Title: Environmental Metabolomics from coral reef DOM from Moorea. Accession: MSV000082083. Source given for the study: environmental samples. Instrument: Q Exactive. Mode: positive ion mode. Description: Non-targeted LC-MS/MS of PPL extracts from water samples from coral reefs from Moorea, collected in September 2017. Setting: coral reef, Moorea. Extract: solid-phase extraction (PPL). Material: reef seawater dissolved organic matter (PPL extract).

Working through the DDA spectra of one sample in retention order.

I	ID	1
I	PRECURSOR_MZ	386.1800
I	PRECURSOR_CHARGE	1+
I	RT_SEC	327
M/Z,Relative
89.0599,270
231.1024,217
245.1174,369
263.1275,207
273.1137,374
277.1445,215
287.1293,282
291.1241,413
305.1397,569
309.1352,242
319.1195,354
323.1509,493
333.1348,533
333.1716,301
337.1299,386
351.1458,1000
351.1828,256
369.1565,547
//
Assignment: Likely formula C18H24O8 ([M+NH4]+, ion C18H28NO8+). Confidence 0.97.
Peak assignments: m/z 369.1565 C18H25O8+; m/z 351.1458 C18H23O7+; m/z 337.1299 C17H21O7+; m/z 333.1348 C18H21O6+; m/z 305.1397 C17H21O5+; m/z 291.1241 C16H19O5+; m/z 287.1293 C17H19O4+; m/z 277.1445 C16H21O4+; m/z 273.1137 C16H17O4+; m/z 263.1275 C15H19O4+; m/z 245.1174 C15H17O3+; m/z 89.0599 C4H9O2+

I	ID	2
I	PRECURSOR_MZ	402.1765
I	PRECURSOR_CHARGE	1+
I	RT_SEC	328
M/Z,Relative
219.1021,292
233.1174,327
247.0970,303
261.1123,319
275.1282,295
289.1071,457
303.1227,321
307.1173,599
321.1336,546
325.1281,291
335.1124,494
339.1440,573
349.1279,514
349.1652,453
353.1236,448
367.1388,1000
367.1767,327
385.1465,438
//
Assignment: Likely formula C18H24O9 ([M+NH4]+, ion C18H28NO9+). Confidence 0.99.
Peak assignments: m/z 367.1388 C18H23O8+; m/z 353.1236 C17H21O8+; m/z 349.1279 C18H21O7+; m/z 339.1440 C17H23O7+; m/z 335.1124 C17H19O7+; m/z 325.1281 C16H21O7+; m/z 321.1336 C17H21O6+; m/z 307.1173 C16H19O6+; m/z 303.1227 C17H19O5+; m/z 289.1071 C16H17O5+; m/z 275.1282 C16H19O4+; m/z 261.1123 C15H17O4+; m/z 233.1174 C14H17O3+; m/z 219.1021 C13H15O3+

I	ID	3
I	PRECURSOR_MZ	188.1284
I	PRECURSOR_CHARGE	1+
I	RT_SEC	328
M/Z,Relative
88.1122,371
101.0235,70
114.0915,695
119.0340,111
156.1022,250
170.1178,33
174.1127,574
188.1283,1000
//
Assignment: Likely formula C9H17NO3 ([M+H]+, ion C9H18NO3+). Confidence 0.93.
Chance of each structure for C9H17NO3 [M+H]+: methyl 3-(3-methylbutylamino)-3-oxopropanoate, COC(=O)CC(=O)NCCC(C)C, p=11%; other, p=89%
Peak assignments: m/z 188.1283 C9H18NO3+ precursor; m/z 174.1127 C8H16NO3+; m/z 170.1178 C9H16NO2+; m/z 156.1022 C8H14NO2+; m/z 114.0915 C6H12NO+; m/z 101.0235 C4H5O3+; m/z 88.1122 C5H14N+

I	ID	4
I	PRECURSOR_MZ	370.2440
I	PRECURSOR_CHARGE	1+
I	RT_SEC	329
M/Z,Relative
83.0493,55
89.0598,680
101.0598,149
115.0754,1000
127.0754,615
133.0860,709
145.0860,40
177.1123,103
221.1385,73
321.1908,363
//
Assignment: Likely formula C16H32O8 ([M+NH4]+, ion C16H36NO8+). Confidence 0.99.
Peak assignments: m/z 321.1908 C15H29O7+; m/z 221.1385 C10H21O5+; m/z 177.1123 C8H17O4+; m/z 145.0860 C7H13O3+; m/z 133.0860 C6H13O3+; m/z 127.0754 C7H11O2+; m/z 115.0754 C6H11O2+; m/z 101.0598 C5H9O2+; m/z 89.0598 C4H9O2+; m/z 83.0493 C5H7O+

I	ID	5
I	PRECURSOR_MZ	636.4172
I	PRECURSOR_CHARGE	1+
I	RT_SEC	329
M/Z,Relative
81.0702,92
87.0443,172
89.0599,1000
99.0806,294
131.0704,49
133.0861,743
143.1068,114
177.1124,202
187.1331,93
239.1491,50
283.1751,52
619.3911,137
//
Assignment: Likely formula C28H58O14 ([M+NH4]+, ion C28H62NO14+). Confidence 0.99.
Peak assignments: m/z 619.3911 C28H59O14+; m/z 283.1751 C12H27O7+; m/z 239.1491 C10H23O6+; m/z 187.1331 C10H19O3+; m/z 177.1124 C8H17O4+; m/z 143.1068 C8H15O2+; m/z 133.0861 C6H13O3+; m/z 131.0704 C6H11O3+; m/z 99.0806 C6H11O+; m/z 89.0599 C4H9O2+; m/z 87.0443 C4H7O2+; m/z 81.0702 C6H9+

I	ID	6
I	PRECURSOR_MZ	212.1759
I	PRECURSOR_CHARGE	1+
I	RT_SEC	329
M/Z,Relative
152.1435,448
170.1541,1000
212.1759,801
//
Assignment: Likely formula C11H21N3O ([M+H]+, ion C11H22N3O+). Confidence 0.82.
Peak assignments: m/z 212.1759 C11H22N3O+ precursor; m/z 170.1541 C10H20NO+; m/z 152.1435 C10H18N+

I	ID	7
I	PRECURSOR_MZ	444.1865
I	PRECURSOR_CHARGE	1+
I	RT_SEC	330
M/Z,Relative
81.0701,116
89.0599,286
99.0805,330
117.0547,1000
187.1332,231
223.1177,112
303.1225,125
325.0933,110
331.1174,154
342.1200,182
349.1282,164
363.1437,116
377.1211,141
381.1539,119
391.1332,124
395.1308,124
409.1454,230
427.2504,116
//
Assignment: Likely formula C20H26O10 ([M+NH4]+, ion C20H30NO10+). Confidence 0.97.
Peak assignments: m/z 381.1539 C19H25O8+; m/z 363.1437 C19H23O7+; m/z 349.1282 C18H21O7+; m/z 342.1200 C15H20NO8+; m/z 331.1174 C18H19O6+; m/z 325.0933 C15H17O8+; m/z 303.1225 C17H19O5+; m/z 223.1177 C9H19O6+; m/z 187.1332 C10H19O3+; m/z 117.0547 C5H9O3+; m/z 99.0805 C6H11O+; m/z 89.0599 C4H9O2+; m/z 81.0701 C6H9+

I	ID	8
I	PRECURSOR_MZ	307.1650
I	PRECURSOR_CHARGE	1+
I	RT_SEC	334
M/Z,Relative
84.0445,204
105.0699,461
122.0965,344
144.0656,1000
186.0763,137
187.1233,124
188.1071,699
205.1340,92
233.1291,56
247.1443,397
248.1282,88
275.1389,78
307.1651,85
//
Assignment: Likely formula C16H22N2O4 ([M+H]+, ion C16H23N2O4+). Class: Carboxylic acids and derivatives. Confidence 0.96.
Chance of each structure for C16H22N2O4 [M+H]+: COC(=O)C(CCC(=O)NCCc1ccccc1)NC(C)=O (in silico), p=21%; other, p=79%
Peak assignments: m/z 307.1651 C16H23N2O4+ precursor; m/z 275.1389 C15H19N2O3+; m/z 248.1282 C14H18NO3+; m/z 247.1443 C14H19N2O2+; m/z 233.1291 C13H17N2O2+; m/z 205.1340 C12H17N2O+; m/z 188.1071 C12H14NO+; m/z 187.1233 C12H15N2+; m/z 186.0763 C8H12NO4+; m/z 144.0656 C6H10NO3+; m/z 122.0965 C8H12N+; m/z 105.0699 C8H9+; m/z 84.0445 C4H6NO+

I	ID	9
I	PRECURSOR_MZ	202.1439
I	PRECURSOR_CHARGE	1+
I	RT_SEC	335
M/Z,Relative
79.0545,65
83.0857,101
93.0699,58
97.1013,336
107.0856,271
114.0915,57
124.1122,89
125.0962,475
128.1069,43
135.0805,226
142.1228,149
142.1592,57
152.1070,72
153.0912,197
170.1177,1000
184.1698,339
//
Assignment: Likely formula C10H19NO3 ([M+H]+, ion C10H20NO3+). Class: Fatty Acyls. Confidence 0.98.
Chance of each structure for C10H19NO3 [M+H]+: methyl 9-amino-9-oxononanoate, COC(=O)CCCCCCCC(N)=O, p=42%; 10-amino-10-oxodecanoic acid, NC(=O)CCCCCCCCC(=O)O, p=3%; 8-amino-3,6-dimethyl-8-oxooctanoic acid, CC(CCC(C)CC(=O)O)CC(N)=O, p=3%; other, p=52%
Peak assignments: m/z 170.1177 C9H16NO2+; m/z 153.0912 C9H13O2+; m/z 152.1070 C9H14NO+; m/z 142.1228 C8H16NO+; m/z 135.0805 C9H11O+; m/z 128.1069 C7H14NO+; m/z 125.0962 C8H13O+; m/z 124.1122 C8H14N+; m/z 114.0915 C6H12NO+; m/z 107.0856 C8H11+; m/z 97.1013 C7H13+; m/z 93.0699 C7H9+; m/z 83.0857 C6H11+; m/z 79.0545 C6H7+

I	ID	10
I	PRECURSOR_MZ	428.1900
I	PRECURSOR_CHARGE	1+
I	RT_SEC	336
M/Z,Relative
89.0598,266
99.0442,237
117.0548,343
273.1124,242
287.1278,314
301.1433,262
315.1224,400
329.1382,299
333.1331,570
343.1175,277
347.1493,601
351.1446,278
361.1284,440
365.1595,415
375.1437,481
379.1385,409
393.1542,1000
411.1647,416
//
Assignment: Likely formula C20H26O9 ([M+NH4]+, ion C20H30NO9+). Confidence 0.98.
Peak assignments: m/z 411.1647 C20H27O9+; m/z 393.1542 C20H25O8+; m/z 379.1385 C19H23O8+; m/z 375.1437 C20H23O7+; m/z 365.1595 C19H25O7+; m/z 361.1284 C19H21O7+; m/z 351.1446 C18H23O7+; m/z 347.1493 C19H23O6+; m/z 343.1175 C19H19O6+; m/z 333.1331 C18H21O6+; m/z 329.1382 C19H21O5+; m/z 315.1224 C18H19O5+; m/z 301.1433 C18H21O4+; m/z 287.1278 C17H19O4+; m/z 117.0548 C5H9O3+; m/z 99.0442 C5H7O2+; m/z 89.0598 C4H9O2+

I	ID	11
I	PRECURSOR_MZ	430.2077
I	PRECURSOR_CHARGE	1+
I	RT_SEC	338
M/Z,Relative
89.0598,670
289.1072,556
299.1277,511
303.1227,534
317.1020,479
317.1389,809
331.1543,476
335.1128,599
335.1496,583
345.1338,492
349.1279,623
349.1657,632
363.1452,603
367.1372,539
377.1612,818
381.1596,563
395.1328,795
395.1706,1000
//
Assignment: Likely formula C20H28O9 ([M+NH4]+, ion C20H32NO9+). Confidence 0.96.
Peak assignments: m/z 395.1706 C20H27O8+; m/z 377.1612 C20H25O7+; m/z 363.1452 C19H23O7+; m/z 349.1657 C19H25O6+; m/z 349.1279 C18H21O7+; m/z 345.1338 C19H21O6+; m/z 335.1496 C18H23O6+; m/z 335.1128 C17H19O7+; m/z 331.1543 C19H23O5+; m/z 317.1389 C18H21O5+; m/z 317.1020 C17H17O6+; m/z 303.1227 C17H19O5+; m/z 299.1277 C18H19O4+; m/z 89.0598 C4H9O2+

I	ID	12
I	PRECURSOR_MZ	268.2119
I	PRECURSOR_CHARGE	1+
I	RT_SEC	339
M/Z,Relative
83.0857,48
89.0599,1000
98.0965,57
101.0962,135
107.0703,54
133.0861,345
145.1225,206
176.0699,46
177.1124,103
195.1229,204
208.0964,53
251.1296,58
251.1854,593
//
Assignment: Best structure, with high confidence: Tetraethyleneglycol monobutyl ether, CCCCOCCOCCOCCOCCO (C12H26O5, [M+NH4]+). Class: Organooxygen compounds. Confidence 0.90.
Chance of each structure for C12H26O5 [M+NH4]+: Tetraethyleneglycol monobutyl ether, CCCCOCCOCCOCCOCCO, p=90%; other, p=10%
Peak assignments: m/z 251.1854 C12H27O5+; m/z 195.1229 C8H19O5+ (*OCCOCCOCCOCCO); m/z 145.1225 C8H17O2+ (*CCOCCOCCCC); m/z 133.0861 C6H13O3+ (*CCOCCOCCO); m/z 107.0703 C4H11O3+ (*OCCOCCO); m/z 101.0962 C6H13O+ (*CCOCCCC); m/z 89.0599 C4H9O2+ (*CCOCCO); m/z 83.0857 C6H11+

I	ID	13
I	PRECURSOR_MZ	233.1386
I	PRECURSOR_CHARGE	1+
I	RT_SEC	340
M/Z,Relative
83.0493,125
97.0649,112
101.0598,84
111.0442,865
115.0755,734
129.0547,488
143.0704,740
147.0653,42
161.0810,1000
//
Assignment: Likely formula C11H20O5 ([M+H]+, ion C11H21O5+). Confidence 1.00.
Chance of each structure for C11H20O5 [M+H]+: 6-O-(4-hydroxybutyl) 1-O-methyl hexanedioate, COC(=O)CCCCC(=O)OCCCCO, p=24%; 7-(4-hydroxybutoxy)-7-oxoheptanoic acid, O=C(O)CCCCCC(=O)OCCCCO, p=16%; neopentyl glycol adipate, CC(C)(CO)COC(=O)CCCCC(=O)O, p=3%; other, p=57%
Peak assignments: m/z 161.0810 C7H13O4+; m/z 147.0653 C6H11O4+; m/z 143.0704 C7H11O3+; m/z 129.0547 C6H9O3+; m/z 115.0755 C6H11O2+; m/z 111.0442 C6H7O2+; m/z 101.0598 C5H9O2+; m/z 97.0649 C6H9O+; m/z 83.0493 C5H7O+

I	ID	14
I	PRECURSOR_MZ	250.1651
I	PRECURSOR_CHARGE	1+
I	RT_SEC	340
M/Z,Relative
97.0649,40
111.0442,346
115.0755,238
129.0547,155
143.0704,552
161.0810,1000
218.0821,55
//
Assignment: Likely formula C11H20O5 ([M+NH4]+, ion C11H24NO5+). Confidence 0.99.
Chance of each structure for C11H20O5 [M+NH4]+: 7-(4-hydroxybutoxy)-7-oxoheptanoic acid, O=C(O)CCCCCC(=O)OCCCCO, p=11%; 6-O-(4-hydroxybutyl) 1-O-methyl hexanedioate, COC(=O)CCCCC(=O)OCCCCO, p=8%; other, p=81%
Peak assignments: m/z 161.0810 C7H13O4+; m/z 129.0547 C6H9O3+; m/z 115.0755 C6H11O2+; m/z 111.0442 C6H7O2+; m/z 97.0649 C6H9O+

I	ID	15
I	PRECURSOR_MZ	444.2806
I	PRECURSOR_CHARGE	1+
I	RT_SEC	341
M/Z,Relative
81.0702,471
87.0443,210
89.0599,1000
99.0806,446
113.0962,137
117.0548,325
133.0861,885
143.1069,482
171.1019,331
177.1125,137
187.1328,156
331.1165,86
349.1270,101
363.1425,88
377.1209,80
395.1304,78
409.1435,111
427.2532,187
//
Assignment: Likely formula C19H38O10 ([M+NH4]+, ion C19H42NO10+). Confidence 0.97.
Peak assignments: m/z 427.2532 C19H39O10+; m/z 187.1328 C10H19O3+; m/z 177.1125 C8H17O4+; m/z 171.1019 C9H15O3+; m/z 143.1069 C8H15O2+; m/z 133.0861 C6H13O3+; m/z 117.0548 C5H9O3+; m/z 113.0962 C7H13O+; m/z 99.0806 C6H11O+; m/z 89.0599 C4H9O2+; m/z 87.0443 C4H7O2+; m/z 81.0702 C6H9+

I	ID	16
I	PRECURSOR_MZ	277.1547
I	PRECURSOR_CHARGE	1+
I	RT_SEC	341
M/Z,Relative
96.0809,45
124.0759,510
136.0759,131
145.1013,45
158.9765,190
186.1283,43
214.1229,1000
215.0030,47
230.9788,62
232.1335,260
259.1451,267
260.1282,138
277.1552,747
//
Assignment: The ion is C15H21N2O3+. Confidence 0.98.
Peak assignments: m/z 277.1552 C15H21N2O3+ precursor; m/z 260.1282 C15H18NO3+; m/z 259.1451 C15H19N2O2+; m/z 232.1335 C14H18NO2+; m/z 214.1229 C14H16NO+; m/z 186.1283 C13H16N+; m/z 145.1013 C11H13+; m/z 136.0759 C8H10NO+; m/z 124.0759 C7H10NO+; m/z 96.0809 C6H10N+

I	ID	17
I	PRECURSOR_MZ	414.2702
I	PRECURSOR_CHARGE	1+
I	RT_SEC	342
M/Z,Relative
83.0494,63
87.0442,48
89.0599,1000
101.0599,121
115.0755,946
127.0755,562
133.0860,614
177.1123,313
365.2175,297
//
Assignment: Likely formula C18H36O9 ([M+NH4]+, ion C18H40NO9+). Confidence 0.99.
Peak assignments: m/z 365.2175 C17H33O8+; m/z 177.1123 C8H17O4+; m/z 133.0860 C6H13O3+; m/z 127.0755 C7H11O2+; m/z 115.0755 C6H11O2+; m/z 101.0599 C5H9O2+; m/z 89.0599 C4H9O2+; m/z 87.0442 C4H7O2+; m/z 83.0494 C5H7O+

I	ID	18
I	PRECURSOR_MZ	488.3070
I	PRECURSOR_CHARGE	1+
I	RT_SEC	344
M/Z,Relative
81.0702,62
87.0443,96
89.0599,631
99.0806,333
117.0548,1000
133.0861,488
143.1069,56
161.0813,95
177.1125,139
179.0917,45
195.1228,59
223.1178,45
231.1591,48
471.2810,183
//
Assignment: Likely formula C21H42O11 ([M+NH4]+, ion C21H46NO11+). Confidence 0.99.
Peak assignments: m/z 471.2810 C21H43O11+; m/z 231.1591 C12H23O4+; m/z 223.1178 C9H19O6+; m/z 195.1228 C8H19O5+; m/z 179.0917 C7H15O5+; m/z 177.1125 C8H17O4+; m/z 161.0813 C7H13O4+; m/z 143.1069 C8H15O2+; m/z 133.0861 C6H13O3+; m/z 117.0548 C5H9O3+; m/z 99.0806 C6H11O+; m/z 89.0599 C4H9O2+; m/z 87.0443 C4H7O2+; m/z 81.0702 C6H9+

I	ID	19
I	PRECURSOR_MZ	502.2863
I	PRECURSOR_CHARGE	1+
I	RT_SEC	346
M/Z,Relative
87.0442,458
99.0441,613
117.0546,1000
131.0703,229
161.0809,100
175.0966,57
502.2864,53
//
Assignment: Likely formula C21H40O12 ([M+NH4]+, ion C21H44NO12+). Confidence 0.99.
Chance of each structure for C21H40O12 [M+NH4]+: COC(=O)CCOCCOCCOCCOCCOCCOCCOCCOCCC(=O)O, p=28%; COC(=O)CCOCCOCCOCCOCCOCCOCCOCCOCC(=O)OC, p=14%; CC(=O)OCCOCCOCCOCCOCCOCCOCCOCCOCCC(=O)O, p=6%; other, p=52%
Peak assignments: m/z 502.2864 C21H44NO12+ precursor; m/z 175.0966 C8H15O4+; m/z 161.0809 C7H13O4+; m/z 131.0703 C6H11O3+; m/z 117.0546 C5H9O3+; m/z 99.0441 C5H7O2+; m/z 87.0442 C4H7O2+

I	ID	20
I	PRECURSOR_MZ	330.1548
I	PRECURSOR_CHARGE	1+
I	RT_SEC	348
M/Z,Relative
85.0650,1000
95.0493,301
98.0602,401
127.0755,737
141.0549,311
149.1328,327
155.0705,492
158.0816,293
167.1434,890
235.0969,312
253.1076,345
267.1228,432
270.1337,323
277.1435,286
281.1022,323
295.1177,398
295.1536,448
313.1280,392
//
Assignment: The ion is C15H24NO7+. Confidence 0.96.
Peak assignments: m/z 313.1280 C15H21O7+; m/z 295.1177 C15H19O6+; m/z 281.1022 C14H17O6+; m/z 270.1337 C13H20NO5+; m/z 267.1228 C14H19O5+; m/z 253.1076 C13H17O5+; m/z 235.0969 C13H15O4+; m/z 167.1434 C11H19O+; m/z 158.0816 C7H12NO3+; m/z 155.0705 C8H11O3+; m/z 149.1328 C11H17+; m/z 141.0549 C7H9O3+; m/z 127.0755 C7H11O2+; m/z 95.0493 C6H7O+; m/z 85.0650 C5H9O+

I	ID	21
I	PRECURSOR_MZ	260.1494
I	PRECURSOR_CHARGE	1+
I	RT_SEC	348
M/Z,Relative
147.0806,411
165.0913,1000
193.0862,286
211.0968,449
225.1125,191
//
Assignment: The ion is C12H22NO5+. Confidence 1.00.
Peak assignments: m/z 225.1125 C12H17O4+; m/z 211.0968 C11H15O4+; m/z 193.0862 C11H13O3+; m/z 165.0913 C10H13O2+; m/z 147.0806 C10H11O+

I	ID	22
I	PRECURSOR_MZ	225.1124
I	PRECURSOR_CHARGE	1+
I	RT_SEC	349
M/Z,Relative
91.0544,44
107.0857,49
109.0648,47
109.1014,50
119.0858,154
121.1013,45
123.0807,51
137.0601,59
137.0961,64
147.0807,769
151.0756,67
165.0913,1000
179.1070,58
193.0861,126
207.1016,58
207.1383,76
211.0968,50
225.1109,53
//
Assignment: The ion is C12H17O4+. Confidence 1.00. Co-elutes with 21, which gives this ion as a fragment: possibly formed in the source.
Peak assignments: m/z 225.1109 C12H17O4+ precursor; m/z 211.0968 C11H15O4+; m/z 207.1016 C12H15O3+; m/z 193.0861 C11H13O3+; m/z 179.1070 C11H15O2+; m/z 165.0913 C10H13O2+; m/z 151.0756 C9H11O2+; m/z 147.0807 C10H11O+; m/z 137.0961 C9H13O+; m/z 137.0601 C8H9O2+; m/z 123.0807 C8H11O+; m/z 121.1013 C9H13+; m/z 119.0858 C9H11+; m/z 109.1014 C8H13+; m/z 109.0648 C7H9O+; m/z 107.0857 C8H11+; m/z 91.0544 C7H7+

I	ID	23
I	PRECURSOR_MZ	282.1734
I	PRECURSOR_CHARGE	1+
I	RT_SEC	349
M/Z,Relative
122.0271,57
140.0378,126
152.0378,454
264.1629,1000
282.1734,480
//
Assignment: Likely formula C12H27NO4S ([M+H]+, ion C12H28NO4S+). Class: Organic sulfonic acids and derivatives. Confidence 0.99.
Chance of each structure for C12H27NO4S [M+H]+: CCCCCCCC(O)CN(C)CCS(=O)(=O)O (in silico), p=19%; other, p=81%
Peak assignments: m/z 282.1734 C12H28NO4S+ precursor; m/z 264.1629 C12H26NO3S+; m/z 152.0378 C4H10NO3S+; m/z 140.0378 C3H10NO3S+; m/z 122.0271 C3H8NO2S+

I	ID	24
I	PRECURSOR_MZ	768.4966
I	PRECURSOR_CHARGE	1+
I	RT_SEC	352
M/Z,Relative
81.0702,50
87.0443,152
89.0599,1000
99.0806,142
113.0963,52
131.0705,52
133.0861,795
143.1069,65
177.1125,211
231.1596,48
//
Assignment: Likely formula C34H70O17 ([M+NH4]+, ion C34H74NO17+). Class: Organooxygen compounds. Confidence 0.92.
Chance of each structure for C34H70O17 [M+NH4]+: CCC(CO)(COCCOCCOCCOCCOCCOCCOCCO)COCCOCCOCCOCCOCCOCCOCCO (in silico), p=7%; CCC(COCCOCCOCCOCCO)(COCCOCCOCCOCCOCCO)COCCOCCOCCOCCOCCO (in silico), p=4%; other, p=89%
Peak assignments: m/z 231.1596 C12H23O4+; m/z 177.1125 C8H17O4+; m/z 143.1069 C8H15O2+; m/z 133.0861 C6H13O3+; m/z 131.0705 C6H11O3+; m/z 113.0963 C7H13O+; m/z 99.0806 C6H11O+; m/z 89.0599 C4H9O2+; m/z 87.0443 C4H7O2+; m/z 81.0702 C6H9+

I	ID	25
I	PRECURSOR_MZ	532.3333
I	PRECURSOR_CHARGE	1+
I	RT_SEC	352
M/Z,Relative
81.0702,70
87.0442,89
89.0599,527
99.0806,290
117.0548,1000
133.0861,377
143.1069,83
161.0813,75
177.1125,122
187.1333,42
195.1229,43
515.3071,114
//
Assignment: Likely formula C23H46O12 ([M+NH4]+, ion C23H50NO12+). Confidence 0.99.
Peak assignments: m/z 515.3071 C23H47O12+; m/z 195.1229 C8H19O5+; m/z 187.1333 C10H19O3+; m/z 177.1125 C8H17O4+; m/z 161.0813 C7H13O4+; m/z 143.1069 C8H15O2+; m/z 133.0861 C6H13O3+; m/z 117.0548 C5H9O3+; m/z 99.0806 C6H11O+; m/z 89.0599 C4H9O2+; m/z 87.0442 C4H7O2+; m/z 81.0702 C6H9+

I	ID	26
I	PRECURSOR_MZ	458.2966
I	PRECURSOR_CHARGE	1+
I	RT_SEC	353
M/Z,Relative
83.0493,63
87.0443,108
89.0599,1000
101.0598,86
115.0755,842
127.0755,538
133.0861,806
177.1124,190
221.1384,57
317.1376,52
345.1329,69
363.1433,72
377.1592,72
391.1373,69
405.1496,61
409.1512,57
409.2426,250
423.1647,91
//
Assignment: Likely formula C20H40O10 ([M+NH4]+, ion C20H44NO10+). Confidence 0.98.
Peak assignments: m/z 409.2426 C19H37O9+; m/z 221.1384 C10H21O5+; m/z 177.1124 C8H17O4+; m/z 133.0861 C6H13O3+; m/z 127.0755 C7H11O2+; m/z 115.0755 C6H11O2+; m/z 101.0598 C5H9O2+; m/z 89.0599 C4H9O2+; m/z 87.0443 C4H7O2+; m/z 83.0493 C5H7O+

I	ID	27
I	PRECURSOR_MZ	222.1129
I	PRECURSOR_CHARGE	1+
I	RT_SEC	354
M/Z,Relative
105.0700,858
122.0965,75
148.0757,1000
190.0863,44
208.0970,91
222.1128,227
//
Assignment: Likely formula C12H15NO3 ([M+H]+, ion C12H16NO3+). Class: Fatty Acyls. Confidence 1.00.
Chance of each structure for C12H15NO3 [M+H]+: methyl 3-oxo-3-(2-phenylethylamino)propanoate, COC(=O)CC(=O)NCCc1ccccc1, p=18%; O=C(O)CCC(=O)NCCc1ccccc1, p=4%; other, p=78%
Peak assignments: m/z 222.1128 C12H16NO3+ precursor; m/z 208.0970 C11H14NO3+; m/z 190.0863 C11H12NO2+; m/z 148.0757 C9H10NO+; m/z 122.0965 C8H12N+; m/z 105.0700 C8H9+

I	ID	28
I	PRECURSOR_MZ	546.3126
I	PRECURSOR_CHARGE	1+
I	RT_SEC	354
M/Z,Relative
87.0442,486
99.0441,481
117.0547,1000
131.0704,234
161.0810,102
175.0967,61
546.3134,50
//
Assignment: Likely formula C23H44O13 ([M+NH4]+, ion C23H48NO13+). Class: Carboxylic acids and derivatives. Confidence 0.99.
Chance of each structure for C23H44O13 [M+NH4]+: COC(=O)CCOCCOCCOCCOCCOCCOCCOCCOCCOCCC(=O)O, p=18%; COC(=O)CCOCCOCCOCCOCCOCCOCCOCCOCCOCC(=O)OC, p=6%; other, p=76%
Peak assignments: m/z 546.3134 C23H48NO13+ precursor; m/z 175.0967 C8H15O4+; m/z 161.0810 C7H13O4+; m/z 131.0704 C6H11O3+; m/z 117.0547 C5H9O3+; m/z 99.0441 C5H7O2+; m/z 87.0442 C4H7O2+

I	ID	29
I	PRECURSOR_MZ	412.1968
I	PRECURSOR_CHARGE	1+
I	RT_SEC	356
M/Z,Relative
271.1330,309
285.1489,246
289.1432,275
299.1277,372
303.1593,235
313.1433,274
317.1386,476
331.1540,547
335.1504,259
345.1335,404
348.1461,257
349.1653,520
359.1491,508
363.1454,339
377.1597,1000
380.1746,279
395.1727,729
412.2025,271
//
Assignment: The ion is C20H30NO8+. Confidence 1.00.
Peak assignments: m/z 377.1597 C20H25O7+; m/z 363.1454 C19H23O7+; m/z 359.1491 C20H23O6+; m/z 349.1653 C19H25O6+; m/z 348.1461 C18H22NO6+; m/z 345.1335 C19H21O6+; m/z 335.1504 C18H23O6+; m/z 331.1540 C19H23O5+; m/z 317.1386 C18H21O5+; m/z 313.1433 C19H21O4+; m/z 303.1593 C18H23O4+; m/z 299.1277 C18H19O4+; m/z 289.1432 C17H21O4+; m/z 285.1489 C18H21O3+; m/z 271.1330 C17H19O3+
